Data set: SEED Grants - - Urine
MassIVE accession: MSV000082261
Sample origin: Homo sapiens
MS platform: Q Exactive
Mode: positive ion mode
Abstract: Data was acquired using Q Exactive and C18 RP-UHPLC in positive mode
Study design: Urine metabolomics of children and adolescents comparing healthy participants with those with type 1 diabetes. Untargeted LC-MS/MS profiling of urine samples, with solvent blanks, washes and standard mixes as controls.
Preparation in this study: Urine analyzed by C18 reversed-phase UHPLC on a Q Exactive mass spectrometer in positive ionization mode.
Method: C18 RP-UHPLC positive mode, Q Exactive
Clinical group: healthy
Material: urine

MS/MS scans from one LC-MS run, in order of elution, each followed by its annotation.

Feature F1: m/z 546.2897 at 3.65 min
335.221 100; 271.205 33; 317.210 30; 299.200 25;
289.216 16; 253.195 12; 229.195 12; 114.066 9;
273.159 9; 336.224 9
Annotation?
C26H44NO11+; most likely C26H40O11 as [M+NH4]+. No structure assigned. (p = 0.98).
Annotated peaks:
- 229.195 C17H25+
- 253.195 C19H25+
- 271.205 C19H27O+
- 289.216 C19H29O2+
- 299.200 C20H27O2+
- 317.210 C20H29O3+
- 335.221 C20H31O4+

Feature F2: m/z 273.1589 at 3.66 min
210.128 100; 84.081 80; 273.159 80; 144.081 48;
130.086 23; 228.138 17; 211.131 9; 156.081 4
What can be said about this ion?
C16H21N2O2+; most likely C16H20N2O2 as [M+H]+. No structure assigned. Class: Carboxylic acids and derivatives. (p = 0.95).
Annotated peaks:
- 84.081 C5H10N+
- 130.086 C6H12NO2+
- 144.081 C10H10N+
- 210.128 C15H16N+ loss of CH5NO2
- 228.138 C15H18NO+ loss of CH3NO
- 273.159 C16H21N2O2+ precursor

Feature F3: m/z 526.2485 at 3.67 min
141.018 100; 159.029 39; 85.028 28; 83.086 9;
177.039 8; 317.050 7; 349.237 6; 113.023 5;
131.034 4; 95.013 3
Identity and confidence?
C22H40NO13+; most likely C22H36O13 as [M+NH4]+. No structure assigned. (p = 0.95).
Annotated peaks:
- 83.086 C6H11+
- 85.028 C4H5O2+
- 113.023 C5H5O3+
- 141.018 C6H5O4+
- 159.029 C6H7O5+
- 177.039 C6H9O6+
- 349.237 C21H33O4+

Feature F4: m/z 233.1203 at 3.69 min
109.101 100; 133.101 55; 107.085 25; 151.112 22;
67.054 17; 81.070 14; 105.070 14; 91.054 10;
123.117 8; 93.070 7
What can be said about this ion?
The ion is best explained as C11H21O3S+.
Annotated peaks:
- 67.054 C5H7+
- 81.070 C6H9+
- 91.054 C7H7+
- 93.070 C7H9+
- 105.070 C8H9+
- 107.085 C8H11+
- 109.101 C8H13+
- 123.117 C9H15+
- 133.101 C10H13+
- 151.112 C10H15O+ loss of CH6O2S

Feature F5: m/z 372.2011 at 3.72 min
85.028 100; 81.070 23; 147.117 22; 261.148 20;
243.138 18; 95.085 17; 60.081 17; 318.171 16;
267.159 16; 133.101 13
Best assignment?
The ion is C18H30NO7+. (p = 0.99).
Annotated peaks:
- 60.081 C3H10N+
- 81.070 C6H9+
- 85.028 C4H5O2+
- 95.085 C7H11+
- 133.101 C10H13+
- 147.117 C11H15+
- 243.138 C16H19O2+
- 261.148 C16H21O3+
- 267.159 C15H23O4+
- 318.171 C18H24NO4+ loss of 3 H2O

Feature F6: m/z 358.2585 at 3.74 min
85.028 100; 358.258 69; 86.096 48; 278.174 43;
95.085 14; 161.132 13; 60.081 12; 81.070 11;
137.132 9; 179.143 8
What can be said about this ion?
Level 3: CAR 12:1;O | C19H35NO5 | [M+H]+. The places of the oxygens and of any double bond are not determined.
Annotated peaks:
- 60.081 C3H10N+
- 81.070 C6H9+
- 85.028 C4H5O2+
- 86.096 C5H12N+
- 95.085 C7H11+
- 137.132 C10H17+
- 161.132 C12H17+
- 179.143 C12H19O+
- 278.174 C16H24NO3+ loss of C3H12O2
- 358.258 C19H36NO5+ precursor

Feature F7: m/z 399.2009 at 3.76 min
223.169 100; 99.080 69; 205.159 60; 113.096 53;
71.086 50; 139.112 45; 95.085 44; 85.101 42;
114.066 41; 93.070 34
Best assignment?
The ion is C20H31O8+. (p = 0.93).
Annotated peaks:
- 71.086 C5H11+
- 85.101 C6H13+
- 93.070 C7H9+
- 95.085 C7H11+
- 99.080 C6H11O+
- 113.096 C7H13O+
- 139.112 C9H15O+
- 205.159 C14H21O+
- 223.169 C14H23O2+

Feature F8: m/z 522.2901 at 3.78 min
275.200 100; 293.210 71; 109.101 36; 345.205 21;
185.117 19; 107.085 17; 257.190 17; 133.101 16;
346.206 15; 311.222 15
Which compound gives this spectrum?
C24H44NO11+; most likely C24H40O11 as [M+NH4]+. No structure assigned. Class: Fatty Acyls. (p = 0.97).
Annotated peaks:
- 107.085 C8H11+
- 109.101 C8H13+
- 133.101 C10H13+
- 185.117 C10H17O3+
- 257.190 C18H25O+
- 275.200 C18H27O2+
- 293.210 C18H29O3+
- 311.222 C18H31O4+
- 345.205 C21H29O4+

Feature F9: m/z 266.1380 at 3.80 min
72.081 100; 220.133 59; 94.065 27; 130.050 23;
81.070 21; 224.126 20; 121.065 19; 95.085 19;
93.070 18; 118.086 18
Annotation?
The ion is C14H20NO4+. Class: Carboxylic acids and derivatives. (p = 0.99).
Annotated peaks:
- 72.081 C4H10N+
- 81.070 C6H9+
- 93.070 C7H9+
- 94.065 C6H8N+
- 95.085 C7H11+
- 118.086 C5H12NO2+
- 121.065 C8H9O+
- 130.050 C5H8NO3+
- 220.133 C13H18NO2+ loss of CH2O2

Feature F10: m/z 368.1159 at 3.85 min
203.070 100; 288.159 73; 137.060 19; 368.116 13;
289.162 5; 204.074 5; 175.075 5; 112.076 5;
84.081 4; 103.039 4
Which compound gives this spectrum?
C17H22NO6S+; most likely C17H21NO6S as [M+H]+. No structure assigned. (p = 0.99).
Ranked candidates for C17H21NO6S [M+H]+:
- COc1cc(C=CC=CC(=O)N2CCCCC2)ccc1OS(=O)(=O)O (in silico) (21%)
- other (79%)
Annotated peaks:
- 84.081 C5H10N+
- 112.076 C6H10NO+
- 137.060 C8H9O2+
- 175.075 C11H11O2+
- 203.070 C12H11O3+
- 288.159 C17H22NO3+ loss of SO3
- 368.116 C17H22NO6S+ precursor

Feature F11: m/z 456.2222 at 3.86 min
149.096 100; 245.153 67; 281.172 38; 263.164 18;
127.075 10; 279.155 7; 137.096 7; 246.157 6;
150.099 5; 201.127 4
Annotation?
C22H34NO9+; most likely C22H30O9 as [M+NH4]+. No structure assigned. Class: Organooxygen compounds. (p = 0.97).
Annotated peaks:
- 127.075 C7H11O2+
- 137.096 C9H13O+
- 149.096 C10H13O+
- 201.127 C14H17O+
- 245.153 C16H21O2+
- 263.164 C16H23O3+

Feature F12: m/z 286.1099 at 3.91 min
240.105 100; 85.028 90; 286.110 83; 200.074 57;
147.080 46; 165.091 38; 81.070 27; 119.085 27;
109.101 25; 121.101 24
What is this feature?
The ion is C13H20NO4S+. (p = 0.91).
Annotated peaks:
- 81.070 C6H9+
- 85.028 C4H5O2+
- 109.101 C8H13+
- 119.085 C9H11+
- 121.101 C9H13+
- 147.080 C10H11O+
- 165.091 C10H13O2+
- 200.074 C9H14NO2S+ loss of C4H6O2
- 240.105 C12H18NO2S+ loss of CH2O2
- 286.110 C13H20NO4S+ precursor

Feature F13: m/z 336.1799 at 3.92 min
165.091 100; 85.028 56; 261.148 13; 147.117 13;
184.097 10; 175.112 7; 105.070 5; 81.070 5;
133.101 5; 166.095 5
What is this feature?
The ion is C18H26NO5+. Class: Carboxylic acids and derivatives. (p = 1.00).
Annotated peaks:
- 81.070 C6H9+
- 85.028 C4H5O2+
- 105.070 C8H9+
- 133.101 C10H13+
- 147.117 C11H15+
- 165.091 C10H13O2+
- 175.112 C12H15O+
- 184.097 C9H14NO3+
- 261.148 C16H21O3+ loss of C2H5NO2

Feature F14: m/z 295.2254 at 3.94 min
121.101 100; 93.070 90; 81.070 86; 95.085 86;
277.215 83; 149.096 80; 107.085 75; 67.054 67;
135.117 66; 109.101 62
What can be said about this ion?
The ion is C18H31O3+. (p = 0.99).
Annotated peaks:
- 67.054 C5H7+
- 81.070 C6H9+
- 93.070 C7H9+
- 95.085 C7H11+
- 107.085 C8H11+
- 109.101 C8H13+
- 121.101 C9H13+
- 135.117 C10H15+
- 149.096 C10H13O+
- 277.215 C18H29O2+ loss of H2O

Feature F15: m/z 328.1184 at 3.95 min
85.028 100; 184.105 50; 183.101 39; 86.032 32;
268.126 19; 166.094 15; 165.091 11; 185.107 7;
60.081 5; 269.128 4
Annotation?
C13H23NNaO5S+; most likely C13H23NO5S as [M+Na]+. No structure assigned. Class: Carboxylic acids and derivatives. Another ion of the same compound would help confirm this. (p = 0.90).
Annotated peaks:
- 60.081 C3H10N+
- 85.028 C4H5O2+
- 165.091 C10H13O2+
- 183.101 C10H15O3+

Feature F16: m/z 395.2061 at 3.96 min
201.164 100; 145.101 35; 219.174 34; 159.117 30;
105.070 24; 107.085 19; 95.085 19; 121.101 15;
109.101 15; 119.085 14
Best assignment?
Best ion formula, uncertain: C21H31O7+. (p = 0.81).
Annotated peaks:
- 95.085 C7H11+
- 105.070 C8H9+
- 107.085 C8H11+
- 109.101 C8H13+
- 119.085 C9H11+
- 121.101 C9H13+
- 145.101 C11H13+
- 159.117 C12H15+
- 201.164 C15H21+
- 219.174 C15H23O+

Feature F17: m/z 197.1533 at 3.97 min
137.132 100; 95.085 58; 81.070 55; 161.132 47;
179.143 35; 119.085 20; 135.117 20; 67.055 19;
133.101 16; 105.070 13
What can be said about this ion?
The ion is C12H21O2+. (p = 1.00).
Annotated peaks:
- 67.055 C5H7+
- 81.070 C6H9+
- 95.085 C7H11+
- 105.070 C8H9+ loss of C4H12O2
- 119.085 C9H11+ loss of C3H10O2
- 133.101 C10H13+ loss of C2H8O2
- 135.117 C10H15+ loss of C2H6O2
- 137.132 C10H17+ loss of C2H4O2
- 161.132 C12H17+ loss of 2 H2O
- 179.143 C12H19O+ loss of H2O

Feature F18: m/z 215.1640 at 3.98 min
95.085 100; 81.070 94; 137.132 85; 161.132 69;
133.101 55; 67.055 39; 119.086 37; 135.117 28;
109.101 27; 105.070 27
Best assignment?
The ion is C12H23O3+. (p = 1.00).
Annotated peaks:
- 67.055 C5H7+
- 81.070 C6H9+
- 95.085 C7H11+
- 105.070 C8H9+
- 109.101 C8H13+
- 119.086 C9H11+ loss of C3H12O3
- 133.101 C10H13+ loss of C2H10O3
- 135.117 C10H15+ loss of C2H8O3
- 137.132 C10H17+ loss of C2H6O3
- 161.132 C12H17+ loss of 3 H2O

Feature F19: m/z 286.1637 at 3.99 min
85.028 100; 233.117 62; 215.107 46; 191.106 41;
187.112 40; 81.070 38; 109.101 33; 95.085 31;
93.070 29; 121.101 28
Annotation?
The ion is C14H24NO5+. (p = 0.96).
Annotated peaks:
- 81.070 C6H9+
- 85.028 C4H5O2+
- 93.070 C7H9+
- 95.085 C7H11+
- 109.101 C8H13+
- 121.101 C9H13+
- 187.112 C13H15O+ loss of CH9NO4
- 191.106 C12H15O2+ loss of C2H9NO3
- 215.107 C14H15O2+ loss of H9NO3
- 233.117 C14H17O3+ loss of 2 H2O + NH3

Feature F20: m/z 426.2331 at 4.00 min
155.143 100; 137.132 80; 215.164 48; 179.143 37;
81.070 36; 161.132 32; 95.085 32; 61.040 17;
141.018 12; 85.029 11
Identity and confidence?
C18H36NO10+; most likely C18H32O10 as [M+NH4]+. No structure assigned. (p = 0.99).
Annotated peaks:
- 81.070 C6H9+
- 85.029 C4H5O2+
- 95.085 C7H11+
- 137.132 C10H17+
- 141.018 C6H5O4+
- 155.143 C10H19O+
- 161.132 C12H17+
- 179.143 C12H19O+
- 215.164 C12H23O3+

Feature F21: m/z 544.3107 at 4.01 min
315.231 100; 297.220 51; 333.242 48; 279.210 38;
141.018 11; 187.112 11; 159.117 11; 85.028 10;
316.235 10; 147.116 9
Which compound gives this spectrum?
C27H46NO10+; most likely C27H42O10 as [M+NH4]+. No structure assigned. Class: Steroids and steroid derivatives. (p = 0.93).
Annotated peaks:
- 85.028 C4H5O2+
- 141.018 C6H5O4+
- 147.116 C11H15+
- 159.117 C12H15+
- 187.112 C13H15O+
- 279.210 C21H27+
- 297.220 C21H29O+
- 315.231 C21H31O2+
- 333.242 C21H33O3+

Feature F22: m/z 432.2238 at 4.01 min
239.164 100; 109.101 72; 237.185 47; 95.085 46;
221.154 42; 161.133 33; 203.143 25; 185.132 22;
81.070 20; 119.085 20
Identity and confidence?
The ion is C20H34NO9+. (p = 0.98).
Annotated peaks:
- 81.070 C6H9+
- 95.085 C7H11+
- 109.101 C8H13+
- 119.085 C9H11+
- 161.133 C12H17+
- 185.132 C14H17+
- 203.143 C14H19O+
- 221.154 C14H21O2+
- 237.185 C15H25O2+
- 239.164 C14H23O3+

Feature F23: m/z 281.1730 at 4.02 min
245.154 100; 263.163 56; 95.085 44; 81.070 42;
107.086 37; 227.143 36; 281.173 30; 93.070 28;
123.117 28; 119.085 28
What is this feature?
The ion is C16H25O4+. (p = 1.00).
Ranked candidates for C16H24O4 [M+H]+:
- CC1CCCC=CC2CC(O)CC2C(O)C=CC(=O)O1 (18%)
- other (82%)
Annotated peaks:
- 81.070 C6H9+
- 93.070 C7H9+
- 95.085 C7H11+
- 107.086 C8H11+
- 119.085 C9H11+
- 123.117 C9H15+
- 227.143 C16H19O+ loss of 3 H2O
- 245.154 C16H21O2+ loss of 2 H2O
- 263.163 C16H23O3+ loss of H2O
- 281.173 C16H25O4+ precursor

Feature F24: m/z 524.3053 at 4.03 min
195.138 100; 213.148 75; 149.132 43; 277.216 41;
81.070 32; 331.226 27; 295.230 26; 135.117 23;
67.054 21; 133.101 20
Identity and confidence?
The ion is C24H46NO11+. Class: Fatty Acyls. (p = 0.98).
Annotated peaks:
- 67.054 C5H7+
- 81.070 C6H9+
- 133.101 C10H13+
- 135.117 C10H15+
- 149.132 C11H17+
- 195.138 C12H19O2+
- 213.148 C12H21O3+
- 277.216 C18H29O2+
- 295.230 C21H29N+•
- 331.226 C21H31O3+

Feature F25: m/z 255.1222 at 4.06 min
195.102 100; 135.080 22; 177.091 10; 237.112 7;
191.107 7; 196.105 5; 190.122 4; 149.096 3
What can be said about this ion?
C13H19O5+; most likely C13H18O5 as [M+H]+. No structure assigned. (p = 0.96).
Ranked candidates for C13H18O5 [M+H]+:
- 3,4-dimethyl-5-carboxyethyl-2-furanbutanoic acid, Cc1c(CCCC(=O)O)oc(CCC(=O)O)c1C (49%)
- 4-methyl-5-carboxyethyl-2-furanpentanoic acid, Cc1cc(CCCCC(=O)O)oc1CCC(=O)O (11%)
- other (40%)
Annotated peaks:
- 135.080 C9H11O+
- 177.091 C11H13O2+ loss of C2H6O3
- 191.107 C12H15O2+ loss of CH2O2 + H2O
- 195.102 C11H15O3+ loss of C2H4O2
- 237.112 C13H17O4+ loss of H2O

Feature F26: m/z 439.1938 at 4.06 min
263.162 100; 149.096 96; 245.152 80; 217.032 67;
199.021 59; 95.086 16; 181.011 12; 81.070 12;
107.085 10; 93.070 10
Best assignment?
C20H32NaO9+; most likely C20H32O9 as [M+Na]+. No structure assigned. (p = 0.95).
Annotated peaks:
- 81.070 C6H9+
- 93.070 C7H9+
- 95.086 C7H11+
- 107.085 C8H11+
- 149.096 C10H13O+
- 181.011 C6H6NaO5+
- 199.021 C6H8NaO6+
- 217.032 C6H10NaO7+
- 245.152 C14H22NaO2+
- 263.162 C14H24NaO3+

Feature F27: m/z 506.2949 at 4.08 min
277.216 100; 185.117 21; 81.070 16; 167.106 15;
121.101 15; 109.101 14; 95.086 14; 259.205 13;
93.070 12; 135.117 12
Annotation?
C24H44NO10+; most likely C24H40O10 as [M+NH4]+. No structure assigned. Class: Fatty Acyls. (p = 0.96).
Annotated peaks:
- 81.070 C6H9+
- 93.070 C7H9+
- 95.086 C7H11+
- 109.101 C8H13+
- 121.101 C9H13+
- 135.117 C10H15+
- 167.106 C10H15O2+
- 185.117 C10H17O3+
- 259.205 C18H27O+
- 277.216 C18H29O2+

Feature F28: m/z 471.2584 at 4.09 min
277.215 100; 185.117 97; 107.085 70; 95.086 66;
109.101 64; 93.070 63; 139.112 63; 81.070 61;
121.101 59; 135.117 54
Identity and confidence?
The ion is C24H39O9+. (p = 0.91).
Annotated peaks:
- 81.070 C6H9+
- 93.070 C7H9+
- 95.086 C7H11+
- 107.085 C8H11+
- 109.101 C8H13+
- 121.101 C9H13+
- 135.117 C10H15+
- 139.112 C9H15O+
- 185.117 C10H17O3+
- 277.215 C18H29O2+

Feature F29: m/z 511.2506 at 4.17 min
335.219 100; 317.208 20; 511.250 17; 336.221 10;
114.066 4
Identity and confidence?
C24H40NaO10+; most likely C24H40O10 as [M+Na]+. No structure assigned. (p = 0.95).
Annotated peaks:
- 317.208 C18H30NaO3+
- 335.219 C18H32NaO4+
- 511.250 C24H40NaO10+ precursor

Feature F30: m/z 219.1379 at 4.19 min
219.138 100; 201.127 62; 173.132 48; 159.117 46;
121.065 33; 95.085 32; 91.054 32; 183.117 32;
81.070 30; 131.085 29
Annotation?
The ion is C14H19O2+. (p = 1.00).
Annotated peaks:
- 81.070 C6H9+
- 91.054 C7H7+
- 95.085 C7H11+
- 121.065 C8H9O+ loss of C6H10O
- 131.085 C10H11+ loss of C4H8O2
- 159.117 C12H15+ loss of C2H4O2
- 173.132 C13H17+ loss of CH2O2
- 183.117 C14H15+ loss of 2 H2O
- 201.127 C14H17O+ loss of H2O
- 219.138 C14H19O2+ precursor
